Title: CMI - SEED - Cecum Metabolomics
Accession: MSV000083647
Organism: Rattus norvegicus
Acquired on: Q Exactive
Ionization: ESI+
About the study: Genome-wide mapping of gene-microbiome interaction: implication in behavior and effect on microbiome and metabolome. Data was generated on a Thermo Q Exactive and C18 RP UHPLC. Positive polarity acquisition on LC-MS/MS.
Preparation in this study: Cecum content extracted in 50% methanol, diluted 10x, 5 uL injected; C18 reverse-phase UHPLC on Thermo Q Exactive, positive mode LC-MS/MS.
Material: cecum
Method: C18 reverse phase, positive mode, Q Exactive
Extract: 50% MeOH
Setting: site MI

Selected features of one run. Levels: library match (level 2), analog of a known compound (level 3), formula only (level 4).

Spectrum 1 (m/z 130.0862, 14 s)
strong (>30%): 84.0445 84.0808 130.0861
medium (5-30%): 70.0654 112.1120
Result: Composition C6H12NO2+; not identified further. Class: Carboxylic acids and derivatives. Confidence 1.00.
Peaks: 70.0654: C4H8N+ (loss of C2H4O2); 84.0445: C4H6NO+ (loss of C2H6O); 84.0808: C5H10N+ (loss of CH2O2); 130.0861: C6H12NO2+ precursor

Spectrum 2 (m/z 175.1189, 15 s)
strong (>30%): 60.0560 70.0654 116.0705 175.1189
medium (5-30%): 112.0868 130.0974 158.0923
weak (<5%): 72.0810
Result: Arginine, C6H14N4O2, [M+H]+, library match (level 2). SMILES N=C(N)NCCCC(N)C(=O)O. (Organic acids and derivatives / Carboxylic acids and derivatives).
Peaks: 70.0654: C4H8N+ (loss of C2H7N3O2); 72.0810: C4H10N+ (loss of C2H5N3O2); 112.0868: C5H10N3+ (loss of CH5NO2); 116.0705: C5H10NO2+ (loss of CH5N3); 130.0974: C5H12N3O+ (loss of CH3NO); 158.0923: C6H12N3O2+ (loss of NH3); 175.1189: C6H15N4O2+ precursor

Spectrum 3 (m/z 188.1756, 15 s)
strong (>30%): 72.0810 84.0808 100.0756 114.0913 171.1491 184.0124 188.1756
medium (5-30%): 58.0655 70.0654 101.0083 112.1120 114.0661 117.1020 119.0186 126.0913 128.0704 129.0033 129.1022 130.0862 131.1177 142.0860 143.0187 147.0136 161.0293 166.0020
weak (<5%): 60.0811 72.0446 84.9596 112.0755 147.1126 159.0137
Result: C9H21N3O, [M+H]+: N1-Acetylspermidine or an isomer (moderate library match). CC(=O)NCCCNCCCCN. Compound class: Organic acids and derivatives / Carboximidic acids and derivatives.
Peaks: 58.0655: C3H8N+ (loss of C6H14N2O); 60.0811: C3H10N+ (loss of C6H12N2O); 70.0654: C4H8N+ (loss of C5H14N2O); 72.0446: C3H6NO+ (loss of C6H16N2); 72.0810: C4H10N+ (loss of C5H12N2O); 84.0808: C5H10N+ (loss of C4H12N2O); 100.0756: C5H10NO+ (loss of C4H12N2); 112.1120: C7H14N+ (loss of C2H8N2O); 114.0913: C6H12NO+ (loss of C3H10N2); 117.1020: C5H13N2O+ (loss of C4H9N); 129.1022: C6H13N2O+ (loss of C3H9N); 131.1177: C6H15N2O+ (loss of C3H7N); 171.1491: C9H19N2O+ (loss of NH3); 188.1756: C9H22N3O+ precursor

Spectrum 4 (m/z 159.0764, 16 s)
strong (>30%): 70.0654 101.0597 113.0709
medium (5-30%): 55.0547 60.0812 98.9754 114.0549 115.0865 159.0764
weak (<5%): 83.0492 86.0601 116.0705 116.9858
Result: Composition C6H11N2O3+; not identified further. Class: Carboxylic acids and derivatives. Confidence 1.00.
Peaks: 55.0547: C4H7+ (loss of C2H4N2O3); 60.0812: C3H10N+ (loss of C3HNO3); 70.0654: C4H8N+ (loss of C2H3NO3); 83.0492: C5H7O+ (loss of CH4N2O2); 86.0601: C4H8NO+ (loss of C2H3NO2); 101.0597: C5H9O2+ (loss of CH2N2O); 113.0709: C5H9N2O+ (loss of CH2O2); 114.0549: C5H8NO2+ (loss of CH3NO); 115.0865: C5H11N2O+ (loss of CO2); 116.0705: C5H10NO2+ (loss of HNCO); 159.0764: C6H11N2O3+ precursor

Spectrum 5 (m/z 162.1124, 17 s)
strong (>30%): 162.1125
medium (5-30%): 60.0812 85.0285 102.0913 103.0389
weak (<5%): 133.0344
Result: Composition C7H16NO3+; not identified further. Class: Organonitrogen compounds. Confidence 1.00.
Peaks: 60.0812: C3H10N+ (loss of C4H6O3); 85.0285: C4H5O2+ (loss of C3H11NO); 102.0913: C5H12NO+ (loss of C2H4O2); 103.0389: C4H7O3+ (loss of C3H9N); 162.1125: C7H16NO3+ precursor

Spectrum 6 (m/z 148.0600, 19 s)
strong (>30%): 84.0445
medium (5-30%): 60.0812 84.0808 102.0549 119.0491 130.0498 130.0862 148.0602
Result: C5H9NO4, [M+H]+: glutamic acid or an isomer (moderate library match). NC(CCC(=O)O)C(=O)O.
Peaks: 84.0445: C4H6NO+ (loss of CH2O2 + H2O); 102.0549: C4H8NO2+ (loss of CH2O2); 130.0498: C5H8NO3+ (loss of H2O); 148.0602: C5H10NO4+ precursor

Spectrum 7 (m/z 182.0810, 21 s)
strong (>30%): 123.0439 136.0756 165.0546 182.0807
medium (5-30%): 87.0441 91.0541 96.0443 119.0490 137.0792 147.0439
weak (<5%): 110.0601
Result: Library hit: Tyrosine; C9H11NO3; [M+H]+; NC(Cc1ccc(O)cc1)C(=O)O.
Peaks: 91.0541: C7H7+ (loss of C2H5NO3); 119.0490: C8H7O+ (loss of CH5NO2); 123.0439: C7H7O2+ (loss of C2H5NO); 136.0756: C8H10NO+ (loss of CH2O2); 147.0439: C9H7O2+ (loss of H2O + NH3); 165.0546: C9H9O3+ (loss of NH3); 182.0807: C9H12NO3+ precursor

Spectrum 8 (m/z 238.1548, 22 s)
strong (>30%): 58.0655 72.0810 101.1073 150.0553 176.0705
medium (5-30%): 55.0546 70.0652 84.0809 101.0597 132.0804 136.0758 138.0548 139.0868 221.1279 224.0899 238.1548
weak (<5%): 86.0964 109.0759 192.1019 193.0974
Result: Composition C12H20N3O2+; not identified further. Confidence 0.92.
Peaks: 55.0546: C4H7+ (loss of C8H13N3O2); 58.0655: C3H8N+ (loss of C9H12N2O2); 70.0652: C4H8N+ (loss of C8H12N2O2); 72.0810: C4H10N+ (loss of C8H10N2O2); 84.0809: C5H10N+ (loss of C7H10N2O2); 86.0964: C5H12N+ (loss of C7H8N2O2); 101.0597: C5H9O2+ (loss of C7H11N3); 101.1073: C5H13N2+ (loss of C7H7NO2); 109.0759: C6H9N2+ (loss of C6H11NO2); 132.0804: C9H10N+ (loss of C3H10N2O2); 136.0758: C8H10NO+ (loss of C4H10N2O); 138.0548: C7H8NO2+ (loss of C5H12N2); 139.0868: C7H11N2O+ (loss of C5H9NO); 150.0553: C8H8NO2+ (loss of C4H12N2); 192.1019: C11H14NO2+ (loss of CH6N2); 193.0974: C10H13N2O2+ (loss of C2H7N); 221.1279: C12H17N2O2+ (loss of NH3); 238.1548: C12H20N3O2+ precursor

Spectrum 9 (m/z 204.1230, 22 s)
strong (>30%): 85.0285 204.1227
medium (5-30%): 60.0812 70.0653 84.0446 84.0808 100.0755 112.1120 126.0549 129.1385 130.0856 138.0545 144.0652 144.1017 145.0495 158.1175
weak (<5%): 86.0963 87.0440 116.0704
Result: Composition C9H18NO4+; not identified further. Confidence 1.00.
Peaks: 60.0812: C3H10N+ (loss of C6H8O4); 70.0653: C4H8N+ (loss of C5H10O4); 84.0446: C4H6NO+ (loss of C5H12O3); 84.0808: C5H10N+ (loss of C4H8O4); 85.0285: C4H5O2+ (loss of C5H13NO2); 86.0963: C5H12N+ (loss of C4H6O4); 87.0440: C4H7O2+ (loss of C5H11NO2); 100.0755: C5H10NO+ (loss of C4H8O3); 112.1120: C7H14N+ (loss of C2H4O4); 116.0704: C5H10NO2+ (loss of C4H8O2); 126.0549: C6H8NO2+ (loss of C3H10O2); 130.0856: C6H12NO2+ (loss of C3H6O2); 138.0545: C7H8NO2+ (loss of C2H10O2); 144.0652: C6H10NO3+ (loss of C3H8O); 144.1017: C7H14NO2+ (loss of C2H4O2); 145.0495: C6H9O4+ (loss of C3H9N); 158.1175: C8H16NO2+ (loss of CH2O2); 204.1227: C9H18NO4+ precursor

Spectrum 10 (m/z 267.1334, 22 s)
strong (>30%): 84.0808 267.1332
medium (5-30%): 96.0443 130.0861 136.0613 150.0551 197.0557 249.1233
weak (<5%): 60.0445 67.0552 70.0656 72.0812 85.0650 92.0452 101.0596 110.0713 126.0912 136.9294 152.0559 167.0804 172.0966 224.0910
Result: Composition C13H19N2O4+; not identified further. Another ion of the same compound would help confirm this. Confidence 0.94.
Peaks: 60.0445: C2H6NO+; 70.0656: C4H8N+ (loss of C9H11NO4); 72.0812: C4H10N+ (loss of C9H9NO4); 84.0808: C5H10N+ (loss of C8H9NO4); 85.0650: C5H9O+ (loss of C8H10N2O3); 96.0443: C5H6NO+ (loss of C8H13NO3); 101.0596: C5H9O2+ (loss of C8H10N2O2); 126.0912: C7H12NO+ (loss of C6H7NO3); 130.0861: C6H12NO2+ (loss of C7H7NO2); 136.0613: C4H10NO4+ (loss of C9H9N); 150.0551: C8H8NO2+ (loss of C5H11NO2); 172.0966: C8H14NO3+ (loss of C5H5NO); 197.0557: C8H9N2O4+ (loss of C5H10); 224.0910: C11H14NO4+ (loss of C2H5N); 249.1233: C13H17N2O3+ (loss of H2O); 267.1332: C13H19N2O4+ precursor

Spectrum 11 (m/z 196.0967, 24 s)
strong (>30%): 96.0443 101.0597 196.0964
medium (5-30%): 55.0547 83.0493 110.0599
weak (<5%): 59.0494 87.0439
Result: Composition C10H14NO3+; not identified further. Confidence 0.99.
Candidates for C10H13NO3 [M+H]+, with the chance of each: 5-(4-oxo-1-pyridinyl)pentanoic acid, O=C(O)CCCCn1ccc(=O)cc1, p=0.14; O=C([O-])CCCC[n+]1cccc(O)c1 (in silico), p=0.03; none of these, p=0.83
Peaks: 55.0547: C4H7+ (loss of C6H7NO3); 59.0494: C3H7O+ (loss of C7H7NO2); 83.0493: C5H7O+ (loss of C5H7NO2); 87.0439: C4H7O2+ (loss of C6H7NO); 96.0443: C5H6NO+ (loss of C5H8O2); 101.0597: C5H9O2+ (loss of C5H5NO); 110.0599: C6H8NO+ (loss of C4H6O2); 196.0964: C10H14NO3+ precursor

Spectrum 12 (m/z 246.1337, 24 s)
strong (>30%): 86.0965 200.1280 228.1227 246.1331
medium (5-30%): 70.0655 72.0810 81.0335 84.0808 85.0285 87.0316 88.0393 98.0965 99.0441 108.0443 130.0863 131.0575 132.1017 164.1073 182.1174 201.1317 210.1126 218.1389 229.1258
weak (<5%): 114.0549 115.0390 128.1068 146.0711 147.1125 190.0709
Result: Composition C11H20NO5+; not identified further. Confidence 1.00.
Peaks: 70.0655: C4H8N+ (loss of C7H12O5); 72.0810: C4H10N+ (loss of C7H10O5); 81.0335: C5H5O+ (loss of C6H15NO4); 84.0808: C5H10N+ (loss of C6H10O5); 85.0285: C4H5O2+ (loss of C7H15NO3); 86.0965: C5H12N+ (loss of C6H8O5); 88.0393: C3H6NO2+ (loss of C8H14O3); 98.0965: C6H12N+ (loss of C5H8O5); 99.0441: C5H7O2+ (loss of C6H13NO3); 108.0443: C6H6NO+ (loss of C5H14O4); 114.0549: C5H8NO2+ (loss of C6H12O3); 115.0390: C5H7O3+ (loss of C6H13NO2); 128.1068: C7H14NO+ (loss of C4H6O4); 130.0863: C6H12NO2+ (loss of C5H8O3); 132.1017: C6H14NO2+ (loss of C5H6O3); 164.1073: C10H14NO+ (loss of CH6O4); 182.1174: C10H16NO2+ (loss of CH2O2 + H2O); 190.0709: C7H12NO5+ (loss of C4H8); 200.1280: C10H18NO3+ (loss of CH2O2); 210.1126: C11H16NO3+ (loss of 2 H2O); 218.1389: C10H20NO4+ (loss of CO); 228.1227: C11H18NO4+ (loss of H2O); 246.1331: C11H20NO5+ precursor

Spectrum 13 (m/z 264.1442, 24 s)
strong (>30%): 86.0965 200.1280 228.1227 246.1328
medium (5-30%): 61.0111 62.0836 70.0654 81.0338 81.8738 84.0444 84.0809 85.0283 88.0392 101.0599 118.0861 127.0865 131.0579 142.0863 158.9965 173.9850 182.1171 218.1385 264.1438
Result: C11H22NO6+; most likely C11H21NO6 as [M+H]+. No structure assigned. Class: Carboxylic acids and derivatives. Confidence 0.94.
Candidates for C11H21NO6 [M+H]+, with the chance of each: CC(C)CC(NCC(=O)C(O)C(O)CO)C(=O)O, p=0.42; CC(C)CC(NCC1(O)OCC(O)C1O)C(=O)O (in silico), p=0.06; CCC(C)C(NCC(=O)C(O)C(O)CO)C(=O)O, p=0.04; none of these, p=0.48
Peaks: 70.0654: C4H8N+ (loss of C7H14O6); 81.0338: C5H5O+ (loss of C6H17NO5); 84.0444: C4H6NO+ (loss of C7H16O5); 84.0809: C5H10N+ (loss of C6H12O6); 85.0283: C4H5O2+ (loss of C7H17NO4); 86.0965: C5H12N+ (loss of C6H10O6); 88.0392: C3H6NO2+ (loss of C8H16O4); 101.0599: C5H9O2+ (loss of C6H13NO4); 118.0861: C5H12NO2+ (loss of C6H10O4); 142.0863: C7H12NO2+ (loss of C4H10O4); 182.1171: C10H16NO2+ (loss of CH6O4); 200.1280: C10H18NO3+ (loss of CH2O2 + H2O); 218.1385: C10H20NO4+ (loss of CH2O2); 228.1227: C11H18NO4+ (loss of 2 H2O); 246.1328: C11H20NO5+ (loss of H2O); 264.1438: C11H22NO6+ precursor

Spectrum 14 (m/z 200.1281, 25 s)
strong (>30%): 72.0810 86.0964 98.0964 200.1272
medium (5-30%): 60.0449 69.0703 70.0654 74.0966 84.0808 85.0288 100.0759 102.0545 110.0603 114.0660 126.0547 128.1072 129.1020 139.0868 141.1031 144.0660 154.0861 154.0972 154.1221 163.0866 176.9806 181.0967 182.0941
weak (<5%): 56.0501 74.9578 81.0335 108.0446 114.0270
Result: Composition C10H18NO3+; not identified further. Confidence 0.99.
Peaks: 56.0501: C3H6N+ (loss of C7H12O3); 60.0449: C2H6NO+ (loss of C8H12O2); 69.0703: C5H9+ (loss of C5H9NO3); 70.0654: C4H8N+ (loss of C6H10O3); 72.0810: C4H10N+ (loss of C6H8O3); 74.0966: C4H12N+ (loss of C6H6O3); 81.0335: C5H5O+ (loss of C5H13NO2); 84.0808: C5H10N+ (loss of C5H8O3); 85.0288: C4H5O2+ (loss of C6H13NO); 86.0964: C5H12N+ (loss of C5H6O3); 98.0964: C6H12N+ (loss of C4H6O3); 100.0759: C5H10NO+ (loss of C5H8O2); 102.0545: C4H8NO2+ (loss of C6H10O); 108.0446: C6H6NO+ (loss of C4H12O2); 110.0603: C6H8NO+ (loss of C4H10O2); 126.0547: C6H8NO2+ (loss of C4H10O); 128.1072: C7H14NO+ (loss of C3H4O2); 144.0660: C6H10NO3+ (loss of C4H8); 154.0861: C8H12NO2+ (loss of C2H6O); 154.1221: C9H16NO+ (loss of CH2O2); 182.0941: C10H14O3+•; 200.1272: C10H18NO3+ precursor

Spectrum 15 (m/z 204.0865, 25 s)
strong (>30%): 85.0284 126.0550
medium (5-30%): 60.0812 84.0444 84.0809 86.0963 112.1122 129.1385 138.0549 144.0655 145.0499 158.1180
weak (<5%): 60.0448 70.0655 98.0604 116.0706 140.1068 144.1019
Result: Composition C8H14NO5+; not identified further. Confidence 0.99.
Candidates for C8H13NO5 [M+H]+, with the chance of each: CC1=NC2C(O1)OC(CO)C(O)C2O, p=0.05; N2-Acetyl-aminoadipate, CC(=O)NC(CCCC(=O)O)C(=O)O, p=0.04; CC(=O)NC1C2OCC(O2)C(O)C1O, p=0.04; none of these, p=0.87
Peaks: 60.0448: C2H6NO+ (loss of C6H8O4); 60.0812: C3H10N+ (loss of C5H4O5); 70.0655: C4H8N+ (loss of C4H6O5); 84.0444: C4H6NO+ (loss of C4H8O4); 84.0809: C5H10N+ (loss of C3H4O5); 85.0284: C4H5O2+ (loss of C4H9NO3); 86.0963: C5H12N+ (loss of C3H2O5); 98.0604: C5H8NO+ (loss of C3H6O4); 116.0706: C5H10NO2+ (loss of C3H4O3); 126.0550: C6H8NO2+ (loss of C2H6O3); 138.0549: C7H8NO2+ (loss of CH6O3); 144.0655: C6H10NO3+ (loss of C2H4O2); 145.0499: C6H9O4+ (loss of C2H5NO)

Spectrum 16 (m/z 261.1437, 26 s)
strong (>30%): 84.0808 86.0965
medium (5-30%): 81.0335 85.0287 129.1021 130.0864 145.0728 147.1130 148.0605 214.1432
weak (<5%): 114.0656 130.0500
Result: C11H20N2O5, [M+H]+: Leu-Glu or an isomer (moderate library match). O=C(O)CCC(NC(=O)C(N)CC(C)C)C(=O)O.
Peaks: 84.0808: C5H10N+ (loss of C6H11NO5); 85.0287: C4H5O2+ (loss of C7H16N2O3); 86.0965: C5H12N+ (loss of C6H9NO5); 129.1021: C6H13N2O+ (loss of C5H8O4); 130.0500: C5H8NO3+ (loss of C6H13NO2); 130.0864: C6H12NO2+ (loss of C5H9NO3); 147.1130: C6H15N2O2+ (loss of C5H6O3); 148.0605: C5H10NO4+ (loss of C6H11NO)

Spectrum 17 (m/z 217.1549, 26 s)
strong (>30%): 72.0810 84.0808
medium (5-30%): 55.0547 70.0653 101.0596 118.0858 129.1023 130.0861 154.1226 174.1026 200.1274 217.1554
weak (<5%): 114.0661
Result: C10H21N2O3+; most likely C10H20N2O3 as [M+H]+. No structure assigned. Class: Carboxylic acids and derivatives. Confidence 0.97.
Peaks: 55.0547: C4H7+ (loss of C6H14N2O3); 70.0653: C4H8N+ (loss of C6H13NO3); 72.0810: C4H10N+ (loss of C6H11NO3); 84.0808: C5H10N+ (loss of C5H11NO3); 101.0596: C5H9O2+ (loss of C5H12N2O); 118.0858: C5H12NO2+ (loss of C5H9NO); 129.1023: C6H13N2O+ (loss of C4H8O2); 130.0861: C6H12NO2+ (loss of C4H9NO); 154.1226: C9H16NO+ (loss of CH5NO2); 200.1274: C10H18NO3+ (loss of NH3); 217.1554: C10H21N2O3+ precursor

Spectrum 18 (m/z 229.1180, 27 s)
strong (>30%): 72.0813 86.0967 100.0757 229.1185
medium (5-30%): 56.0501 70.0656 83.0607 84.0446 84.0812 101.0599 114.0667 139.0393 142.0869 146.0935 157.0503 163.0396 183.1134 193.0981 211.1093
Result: Composition C10H17N2O4+; not identified further. Class: Carboxylic acids and derivatives. Confidence 0.99.
Peaks: 56.0501: C3H6N+ (loss of C7H11NO4); 70.0656: C4H8N+ (loss of C6H9NO4); 72.0813: C4H10N+ (loss of C6H7NO4); 83.0607: C4H7N2+ (loss of C6H10O4); 84.0446: C4H6NO+ (loss of C6H11NO3); 84.0812: C5H10N+ (loss of C5H7NO4); 86.0967: C5H12N+ (loss of C5H5NO4); 100.0757: C5H10NO+ (loss of C5H7NO3); 101.0599: C5H9O2+ (loss of C5H8N2O2); 139.0393: C7H7O3+ (loss of C3H10N2O); 142.0869: C7H12NO2+ (loss of C3H5NO2); 157.0503: C7H9O4+ (loss of C3H8N2); 183.1134: C9H15N2O2+ (loss of CH2O2); 193.0981: C10H13N2O2+ (loss of 2 H2O); 229.1185: C10H17N2O4+ precursor
